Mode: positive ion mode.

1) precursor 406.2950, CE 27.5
67.055 / 6 C5H7+
69.070 / 4
81.071 / 6 C6H9+
91.055 / 9 C7H7+
95.086 / 9 C7H11+
109.102 / 4 C8H13+
119.049 / 24 C8H7O+
147.044 / 100 C9H7O2+
165.055 / 42 C9H9O3+
Which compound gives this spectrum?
Ion C24H40NO4+, likely [M+NH4]+ of C24H36O4; structure open. Estimated probability 0.99.

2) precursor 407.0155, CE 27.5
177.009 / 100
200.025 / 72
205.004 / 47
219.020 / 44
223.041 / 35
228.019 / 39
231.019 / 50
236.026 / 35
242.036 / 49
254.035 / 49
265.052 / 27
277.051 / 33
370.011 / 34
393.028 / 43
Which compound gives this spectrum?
Not annotated.

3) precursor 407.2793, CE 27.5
55.055 / 31 C4H7+
67.055 / 100 C5H7+
69.071 / 67 C5H9+
81.070 / 94 C6H9+
93.070 / 35 C7H9+
95.086 / 69 C7H11+
107.049 / 54 C7H7O+
133.065 / 93 C9H9O+
145.065 / 56 C10H9O+
147.080 / 74 C10H11O+
151.039 / 40 C8H7O3+
157.065 / 35 C11H9O+
353.248 / 33 C24H33O2+ loss of 3 H2O
371.258 / 90 C24H35O3+ loss of 2 H2O
What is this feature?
Ion C24H39O5+, likely [M+H]+ of C24H38O5; structure open. Estimated probability 0.97.

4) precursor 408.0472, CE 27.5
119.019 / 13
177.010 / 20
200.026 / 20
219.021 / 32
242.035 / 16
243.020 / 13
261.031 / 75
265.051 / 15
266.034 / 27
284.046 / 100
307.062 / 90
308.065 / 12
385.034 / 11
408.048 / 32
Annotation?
No confident match or formula.

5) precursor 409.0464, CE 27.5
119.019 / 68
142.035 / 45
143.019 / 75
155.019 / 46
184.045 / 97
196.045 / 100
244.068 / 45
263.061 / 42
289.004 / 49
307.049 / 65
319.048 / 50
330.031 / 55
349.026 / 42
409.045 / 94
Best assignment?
No confident match or formula.

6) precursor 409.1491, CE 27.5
57.071 / 43 C4H9+
95.086 / 29 C7H11+
129.070 / 30 C10H9+
157.101 / 29 C12H13+
159.081 / 41 C11H11O+
207.116 / 29 C16H15+
225.130 / 35
253.123 / 45 C17H17O2+ loss of C3H8O7
281.117 / 43 C18H17O3+ loss of C2H8O6
299.128 / 41 C18H19O4+ loss of C2H6O5
335.151 / 52
345.133 / 100 C19H21O6+ loss of CH2O2 + H2O
363.145 / 44 C19H23O7+ loss of CH2O2
409.151 / 44 precursor
What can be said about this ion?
Ion C20H25O9+, likely [M+H]+ of C20H24O9; structure open. Estimated probability 1.00.
Possible structures for C20H24O9 [M+H]+ (probability): Eurycomanone, C=C1C(O)C2(O)OCC34C(CC5C(C)=CC(=O)C(O)C5(C)C23)OC(=O)C(O)C14O, p=46%; CC1=CC(=O)C(O)C2(C)C1CC1OC(=O)C(O)C3(O)C(C)C4(O)C(=O)OCC13C42, p=14%; CC1C(=O)OC2CC34C5OC(=O)C3(OC3OC(=O)C(O)C34C(C(C)(C)C)C5O)C21, p=7%; something else, p=33%

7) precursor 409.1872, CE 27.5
70.066 / 4 C4H8N+
72.081 / 4 C4H10N+
118.065 / 25 C8H8N+
130.066 / 3
132.081 / 4 C9H10N+
143.073 / 3
144.081 / 15 C10H10N+
146.060 / 71 C9H8NO+
159.092 / 4 C10H11N2+
170.060 / 4 C11H8NO+
188.071 / 100 C11H10NO2+
205.097 / 40 C11H13N2O2+
Identity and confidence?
Ion formula C22H25N4O4+; adduct and structure open. Likely class: Indoles and derivatives. Estimated probability 0.99.
Possible structures for C11H12N2O2 [2M+H]+ (probability): Tryptophan, NC(Cc1c[nH]c2ccccc12)C(=O)O, p=30%; something else, p=70%

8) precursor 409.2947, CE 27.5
55.055 / 58 C4H7+
57.071 / 46 C4H9+
67.055 / 100 C5H7+
69.071 / 69 C5H9+
79.055 / 59 C6H7+
81.070 / 100 C6H9+
83.086 / 40 C6H11+
91.055 / 34 C7H7+
93.071 / 53 C7H9+
95.086 / 93 C7H11+
97.102 / 35 C7H13+
107.086 / 35 C8H11+
109.102 / 50 C8H13+
129.019 / 39 C5H5O4+
Best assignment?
Ion formula C24H41O5+; adduct and structure open. Estimated probability 0.99.

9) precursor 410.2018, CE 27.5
67.055 / 17 C5H7+
69.034 / 35 C4H5O+
81.034 / 24 C5H5O+
85.029 / 100 C4H5O2+
87.008 / 15 C3H3O3+
97.029 / 22 C5H5O2+
99.044 / 11 C5H7O2+
105.019 / 32 C3H5O4+
109.029 / 35 C6H5O2+
109.102 / 16 C8H13+
127.039 / 61 C6H7O3+
145.050 / 21 C6H9O4+
147.045 / 22 C9H7O2+
159.029 / 16 C6H7O5+
Best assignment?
Ion C17H32NO10+, likely [M+NH4]+ of C17H28O10; structure open. Likely class: Fatty Acyls. Estimated probability 0.98.

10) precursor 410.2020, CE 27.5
69.034 / 24 C4H5O+
71.086 / 35 C5H11+
81.034 / 23 C5H5O+
85.029 / 62 C4H5O2+
87.008 / 16 C3H3O3+
97.029 / 28 C5H5O2+
99.045 / 12 C5H7O2+
99.081 / 28 C6H11O+
105.019 / 29 C3H5O4+
109.029 / 21 C6H5O2+
127.039 / 42 C6H7O3+
127.112 / 35 C8H15O+
145.049 / 14 C6H9O4+
145.122 / 100 C8H17O2+
Identity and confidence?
Ion C17H32NO10+, likely [M+NH4]+ of C17H28O10; structure open. Likely class: Saccharolipids. Estimated probability 0.99.
Possible structures for C17H28O10 [M+NH4]+ (probability): CCCCCC(=O)CCOC1OC(COC(=O)CC(=O)O)C(O)C(O)C1O (in silico), p=21%; something else, p=79%

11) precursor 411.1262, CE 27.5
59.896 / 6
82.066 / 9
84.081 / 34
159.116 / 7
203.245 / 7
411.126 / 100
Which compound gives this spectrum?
Unknown.

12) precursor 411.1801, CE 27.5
57.071 / 74 C4H9+
79.055 / 26 C6H7+
81.071 / 93 C6H9+
85.065 / 27 C5H9O+
91.055 / 33 C7H7+
105.071 / 38 C8H9+
107.050 / 26 C7H7O+
109.065 / 100 C7H9O+
133.029 / 24 C8H5O2+
147.080 / 33 C10H11O+
163.039 / 34 C9H7O3+
231.138 / 48 C15H19O2+ loss of C9H8O4
233.153 / 90 C15H21O2+ loss of C9H6O4
309.112 / 24 C19H17O4+ loss of C5H10O2
Annotation?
Ion formula C24H27O6+; adduct and structure open. Estimated probability 0.99.

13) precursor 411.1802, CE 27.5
57.071 / 82 C4H9+
81.071 / 45 C6H9+
85.065 / 41 C5H9O+
91.055 / 48 C7H7+
105.070 / 55 C8H9+
109.065 / 61 C7H9O+
119.086 / 79 C9H11+
137.060 / 58 C8H9O2+
147.081 / 68 C10H11O+
163.039 / 37 C9H7O3+
203.143 / 52 C14H19O+
231.138 / 57 C15H19O2+ loss of C9H8O4
233.154 / 52 C15H21O2+ loss of C9H6O4
393.169 / 100 C24H25O5+ loss of H2O
Identity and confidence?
Ion formula C24H27O6+; adduct and structure open. Estimated probability 0.99.

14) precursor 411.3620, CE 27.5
55.055 / 4 C4H7+
57.071 / 7 C4H9+
69.071 / 12 C5H9+
71.086 / 9 C5H11+
81.070 / 12 C6H9+
83.086 / 4 C6H11+
85.102 / 7 C6H13+
91.055 / 5 C7H7+
95.086 / 10 C7H11+
109.101 / 6 C8H13+
121.065 / 100 C8H9O+
135.081 / 7 C9H11O+
147.080 / 10 C10H11O+
161.096 / 5 C11H13O+
Identity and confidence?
Ion formula C29H47O+; adduct and structure open. Estimated probability 1.00.
Possible structures for C29H46O [M+H]+ (probability): stigmast-1,4-dien-3-one, CCC(CCC(C)C1CCC2C3CCC4=CC(=O)C=CC4(C)C3CCC12C)C(C)C, p=40%; 5DFB5B8A-B23B-476A-A16D-E3081D5A7195, CCC(CCC(C)C1CCC2C3CCC4=CC=CC(=O)C4(C)C3CCC12C)C(C)C, p=4%; something else, p=56%

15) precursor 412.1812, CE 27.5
55.019 / 10 C3H3O+
69.034 / 28 C4H5O+
81.034 / 32 C5H5O+
85.029 / 100 C4H5O2+
87.008 / 29 C3H3O3+
87.081 / 13 C5H11O+
97.029 / 36 C5H5O2+
99.045 / 11 C5H7O2+
105.019 / 46 C3H5O4+
109.029 / 33 C6H5O2+
127.039 / 67 C6H7O3+
145.050 / 18 C6H9O4+
159.029 / 15 C6H7O5+
231.049 / 11
Identity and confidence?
Ion C16H30NO11+, likely [M+NH4]+ of C16H26O11; structure open. Estimated probability 0.97.

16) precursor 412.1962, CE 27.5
105.070 / 7 C8H9+
133.101 / 5 C10H13+
211.111 / 5 C15H15O+
229.123 / 4 C15H17O2+ loss of C5H13NO6
239.143 / 8 C17H19O+ loss of C3H11NO7
267.139 / 8 C18H19O2+ loss of C2H11NO6
285.149 / 9 C18H21O3+ loss of C2H9NO5
303.123 / 10 C17H19O5+ loss of C3H11NO3
303.156 / 7
313.144 / 6 C19H21O4+ loss of CH9NO4
359.150 / 8 C20H23O6+ loss of 2 H2O + NH3
377.159 / 100 C20H25O7+ loss of H2O + NH3
395.171 / 40 C20H27O8+ loss of NH3
412.197 / 17 precursor
Which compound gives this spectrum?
Ion C20H30NO8+, likely [M+NH4]+ of C20H26O8; structure open. Estimated probability 0.97.

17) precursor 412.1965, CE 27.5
57.071 / 19 C4H9+
95.086 / 19 C7H11+
113.096 / 9 C7H13O+
183.081 / 9 C13H11O+
201.092 / 15 C13H13O2+
211.076 / 9 C14H11O2+
257.081 / 8
257.153 / 8
285.149 / 14 C18H21O3+ loss of C2H9NO5
303.160 / 11 C18H23O4+ loss of C2H7NO4
349.165 / 8 C19H25O6+ loss of CH5NO2
359.148 / 24
377.160 / 27 C20H25O7+ loss of H2O + NH3
395.170 / 100 C20H27O8+ loss of NH3
What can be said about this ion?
Ion C20H30NO8+, likely [M+NH4]+ of C20H26O8; structure open. Estimated probability 0.99.
Possible structures for C20H26O8 [M+NH4]+ (probability): CC1C(O)OC2CC34C5CC(C(C)(C)C)C36C(OC(=O)C6O)OC4(C(=O)O5)C21, p=13%; CC1COC2C1C13OC4OC(=O)CC45C(C(C)(C)C)C(O)C(OC1=O)C35C2O, p=12%; CC1COC2CC34C5CC(C(C)(C)C)C36C(OC(=O)C6O)OC4(C(=O)O5)C12O, p=7%; CC1COC2C(O)C34C5CC(C(C)(C)C)C36CC(=O)OC6OC4(C(=O)O5)C12O, p=7%; something else, p=61%

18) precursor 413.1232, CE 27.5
55.019 / 8 C3H3O+
81.034 / 10 C5H5O+
95.050 / 31 C6H7O+
107.049 / 42 C7H7O+
109.029 / 36 C6H5O2+
135.044 / 10 C8H7O2+
139.039 / 100 C7H7O3+
151.039 / 98 C8H7O3+
163.039 / 22 C9H7O3+
169.050 / 41 C8H9O4+
245.080 / 47 C14H13O4+ loss of C8H8O4
301.071 / 11 C16H13O6+ loss of C6H8O2
319.081 / 52 C16H15O7+ loss of C6H6O
378.162 / 8
Best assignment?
Best ion formula, uncertain: C22H21O8+. Estimated probability 0.62.

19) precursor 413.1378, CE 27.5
70.066 / 6
84.045 / 15 C4H6NO+
84.081 / 5
103.055 / 43 C8H7+
122.027 / 15 C3H8NO2S+
130.050 / 7 C5H8NO3+
131.049 / 100 C9H7O+
163.075 / 30 C10H11O2+
251.070 / 24 C8H15N2O5S+ loss of C10H10O2
Best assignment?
C18H24N2O7S, [M+H]+: COc1cc(C=CCNC(CCC(=O)NC(CS)C(=O)O)C(=O)O)ccc1O or an isomer (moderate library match). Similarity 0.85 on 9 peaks.

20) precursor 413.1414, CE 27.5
119.035 / 4 C5H3N4+
120.066 / 9 C4H10NO3+ (piece *NC(C(=O)O)C(C)O)
136.062 / 100 C5H6N5+ protonated adenine
162.041 / 55 C6H4N5O+
281.099 / 38
Best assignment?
[M+H]+, C15H20N6O8, CC(O)C(NC(=O)Nc1ncnc2c1ncn2C1OC(CO)C(O)C1O)C(=O)O, N6-Threonylcarbamoyladenosine [level 2] No standard was run, so an isomer is possible.

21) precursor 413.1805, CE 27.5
55.055 / 34 C4H7+
57.071 / 47 C4H9+
81.070 / 27 C6H9+
105.070 / 30 C8H9+
107.050 / 25 C7H7O+
137.060 / 36 C8H9O2+
303.161 / 25
321.171 / 26 C18H25O5+ loss of C2H4O4
331.153 / 84
349.166 / 100 C19H25O6+ loss of CH2O2 + H2O
359.147 / 42
377.158 / 36
378.163 / 26
395.169 / 66
Best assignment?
Ion C20H29O9+, likely [M+H]+ of C20H28O9; structure open. Estimated probability 0.92.
Possible structures for C20H28O9 [M+H]+ (probability): Trachyspic acid, CCCCCCCCCC1=COC2(CC(C(=O)O)C(CC(=O)O)(C(=O)O)O2)C1=O, p=44%; CC1COC2C(O)C34C5CC(C(C)(C)C)C36C(OC(O)C6O)OC4(C(=O)O5)C12O, p=7%; CC1COC2CC34C5OC(=O)C3(OC3OC(O)C(O)C34C(C(C)(C)C)C5O)C12O, p=7%; COC1C2OC(=O)C(C2(O)C(C)C)C2(O)C3OC3C3(CC(C(C)O)C(=O)O3)C12C (in silico), p=3%; something else, p=39%

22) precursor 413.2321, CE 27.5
57.071 / 33 C4H9+
79.055 / 7 C6H7+
85.065 / 12 C5H9O+
91.055 / 15 C7H7+
93.070 / 10 C7H9+
95.050 / 5 C6H7O+
122.036 / 10
129.070 / 5 C10H9+
137.060 / 100 C8H9O2+
153.055 / 12 C8H9O3+
187.111 / 6 C13H15O+
229.157 / 6
365.211 / 20 C24H29O3+ loss of CH4O2
372.242 / 7
What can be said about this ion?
Ion formula C25H33O5+; adduct and structure open. Estimated probability 0.97.

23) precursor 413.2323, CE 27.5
57.071 / 21 C4H9+
60.938 / 14
67.055 / 37 C5H7+
79.055 / 32 C6H7+
82.062 / 14
88.093 / 14
91.055 / 31 C7H7+
93.070 / 38 C7H9+
105.071 / 16 C8H9+
137.024 / 35 C7H5O3+
137.059 / 15 C8H9O2+
221.081 / 100 C12H13O4+ loss of C13H20O
280.784 / 19
395.224 / 23
Best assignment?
Ion formula C25H33O5+; adduct and structure open. Estimated probability 0.96.

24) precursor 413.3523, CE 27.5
55.055 / 20 C4H7+
69.071 / 12 C5H9+
130.065 / 14 C9H8N+
132.081 / 12 C9H10N+
144.081 / 16 C10H10N+
160.076 / 16 C10H10NO+
162.091 / 14 C10H12NO+
172.075 / 18 C11H10NO+
174.092 / 33 C11H12NO+
192.102 / 11
200.107 / 19 C13H14NO+
214.122 / 27 C14H16NO+ loss of C13H29N
396.326 / 100 C27H42NO+ loss of NH3
413.358 / 30 precursor
Which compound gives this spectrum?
Best ion formula, uncertain: C27H45N2O+. Likely class: Steroids and steroid derivatives. Estimated probability 0.88.
Possible structures for C27H46N2O2 [M+H-H2O]+ (probability): Solanocapsine, CC1CNC2C(C)C3C(CC4C5CCC6CC(N)CCC6(C)C5CCC43C)OC2(O)C1, p=10%; something else, p=90%

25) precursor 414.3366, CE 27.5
55.055 / 12 C4H7+
69.071 / 9 C5H9+
91.055 / 13 C7H7+
132.081 / 11 C9H10N+
144.081 / 9 C10H10N+
160.076 / 10 C10H10NO+
162.092 / 10 C10H12NO+
172.077 / 12 C11H10NO+
174.091 / 23 C11H12NO+
192.102 / 12 C11H14NO2+
200.107 / 14 C13H14NO+
214.123 / 12 C14H16NO+
396.326 / 13 C27H42NO+ loss of H2O
414.336 / 100 precursor
Best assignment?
Ion formula C27H44NO2+; adduct and structure open. Estimated probability 0.97.

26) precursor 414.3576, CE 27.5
57.071 / 100 C4H9+
67.055 / 46 C5H7+
71.086 / 73 C5H11+
79.055 / 67 C6H7+
81.070 / 54 C6H9+
83.086 / 32 C6H11+
85.102 / 38 C6H13+
95.086 / 94 C7H11+
107.049 / 88 C7H7O+
109.101 / 28 C8H13+
123.081 / 47 C8H11O+
337.309 / 37
361.309 / 35
379.321 / 77 C24H43O3+ loss of H2O + NH3
Annotation?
Ion C24H48NO4+, likely [M+NH4]+ of C24H44O4; structure open. Estimated probability 0.99.

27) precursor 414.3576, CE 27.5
55.055 / 21 C4H7+
57.071 / 18 C4H9+
67.055 / 6 C5H7+
69.071 / 33 C5H9+
71.086 / 12 C5H11+
81.071 / 5 C6H9+
83.086 / 28 C6H11+
97.102 / 23 C7H13+
102.055 / 9 C4H8NO2+
104.071 / 100 C4H10NO2+
111.117 / 7 C8H15+
279.751 / 5
293.284 / 11 C20H37O+ loss of C4H11NO3
396.348 / 10 C24H46NO3+ loss of H2O
What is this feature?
Ion formula C24H48NO4+; adduct and structure open. Likely class: Carboxylic acids and derivatives. Estimated probability 1.00.

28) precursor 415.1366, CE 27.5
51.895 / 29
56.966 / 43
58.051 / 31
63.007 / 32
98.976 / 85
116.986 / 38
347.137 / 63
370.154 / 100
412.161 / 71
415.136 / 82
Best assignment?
Not annotated.

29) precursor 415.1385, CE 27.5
81.034 / 7 C5H5O+
108.021 / 6
129.070 / 7 C10H9+
135.044 / 87 C8H7O2+
137.060 / 29 C8H9O2+
141.055 / 7 C7H9O3+
143.049 / 6 C10H7O+
149.024 / 8 C8H5O3+
151.039 / 100 C8H7O3+
157.065 / 13 C11H9O+
187.076 / 9 C12H11O2+
325.108 / 8 C19H17O5+ loss of C3H6O3
337.107 / 18 C20H17O5+ loss of C2H6O3
355.118 / 15 C20H19O6+ loss of C2H4O2
Which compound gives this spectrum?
Ion C22H23O8+, likely [M+H]+ of C22H22O8; structure open. Estimated probability 0.76.

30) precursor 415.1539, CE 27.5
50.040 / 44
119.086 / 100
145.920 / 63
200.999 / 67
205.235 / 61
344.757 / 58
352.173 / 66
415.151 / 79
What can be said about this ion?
No annotation.

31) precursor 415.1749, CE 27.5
91.055 / 11 C7H7+
129.070 / 12 C10H9+
131.086 / 16 C10H11+
137.060 / 100 C8H9O2+
151.075 / 12 C9H11O2+
161.060 / 13 C10H9O2+
185.097 / 12 C13H13O+
197.097 / 15 C14H13O+
198.068 / 18 C13H10O2+•
199.076 / 12 C13H11O2+
213.091 / 35 C14H13O2+
243.102 / 19 C15H15O3+ loss of C8H12O4
273.112 / 71 C16H17O4+ loss of C7H10O3
397.164 / 56 C23H25O6+ loss of H2O
Best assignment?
Ion formula C23H27O7+; adduct and structure open. Estimated probability 0.99.

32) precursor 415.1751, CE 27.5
57.071 / 48 C4H9+
79.055 / 50 C6H7+
91.055 / 34 C7H7+
107.050 / 100 C7H7O+
117.070 / 52 C9H9+
137.023 / 62 C7H5O3+
145.065 / 31 C10H9O+
150.104 / 38 C10H14O+•
159.081 / 27 C11H11O+
201.127 / 36 C14H17O+
203.143 / 29 C14H19O+
261.148 / 33 C16H21O3+ loss of C7H6O4
355.152 / 34
369.169 / 71 C22H25O5+ loss of CH2O2
Identity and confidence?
Ion formula C23H27O7+; adduct and structure open. Estimated probability 0.94.

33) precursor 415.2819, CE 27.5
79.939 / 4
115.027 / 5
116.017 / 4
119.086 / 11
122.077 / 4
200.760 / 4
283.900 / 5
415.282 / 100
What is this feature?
No confident match or formula.

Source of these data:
Source given for the study: Ginkgo biloba
Instrument: Q Exactive
Data set: Reference metabolome of Ginkgo biloba, several tissues, redundant spectra removed
